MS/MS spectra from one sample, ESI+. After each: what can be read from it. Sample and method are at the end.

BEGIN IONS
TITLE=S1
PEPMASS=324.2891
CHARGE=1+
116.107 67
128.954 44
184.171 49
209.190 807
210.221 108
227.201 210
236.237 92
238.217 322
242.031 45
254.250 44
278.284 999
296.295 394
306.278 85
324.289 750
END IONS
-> Composition C20H38NO2+; not identified further. Confidence 0.98. Retention time: 324 s.
Assigned peaks: 324.289: precursor | 306.278: C20H36NO+ | 296.295: C19H38NO+ | 278.284: C19H36N+ | 238.217: C15H28NO+ | 236.237: C16H30N+ | 227.201: C14H27O2+ | 210.221: C14H28N+ | 209.190: C14H25O+ | 184.171: C11H22NO+ | 116.107: C6H14NO+

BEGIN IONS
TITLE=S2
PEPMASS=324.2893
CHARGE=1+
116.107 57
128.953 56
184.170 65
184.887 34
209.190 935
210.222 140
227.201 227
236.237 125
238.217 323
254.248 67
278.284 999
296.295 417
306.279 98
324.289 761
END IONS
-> Composition C20H38NO2+; not identified further. Confidence 0.98. Retention time: 346 s.
Assigned peaks: 324.289: precursor | 306.279: C20H36NO+ | 296.295: C19H38NO+ | 278.284: C19H36N+ | 254.248: C16H32NO+ | 238.217: C15H28NO+ | 236.237: C16H30N+ | 227.201: C14H27O2+ | 210.222: C14H28N+ | 209.190: C14H25O+ | 184.170: C11H22NO+ | 116.107: C6H14NO+

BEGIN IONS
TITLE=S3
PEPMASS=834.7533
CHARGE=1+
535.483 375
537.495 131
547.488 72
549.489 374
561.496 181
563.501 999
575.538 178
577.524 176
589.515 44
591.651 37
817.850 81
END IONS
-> Likely formula C52H96O6 ([M+NH4]+, ion C52H100NO6+). Class: Glycerolipids. Confidence 0.94. Retention time: 1653 s.
Assigned peaks: 589.515: C38H69O4+ | 575.538: C38H71O3+ | 563.501: C36H67O4+ | 549.489: C35H65O4+

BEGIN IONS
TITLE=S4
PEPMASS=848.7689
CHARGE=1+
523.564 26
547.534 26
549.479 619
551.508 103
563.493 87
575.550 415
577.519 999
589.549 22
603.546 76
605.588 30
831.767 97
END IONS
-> Composition C53H102NO6+; not identified further. Confidence 1.00. Retention time: 1665 s.
Assigned peaks: 577.519: C37H69O4+ | 549.479: C34H63NO4+•

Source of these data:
Mass spectrometer: LTQ Velos ETD
This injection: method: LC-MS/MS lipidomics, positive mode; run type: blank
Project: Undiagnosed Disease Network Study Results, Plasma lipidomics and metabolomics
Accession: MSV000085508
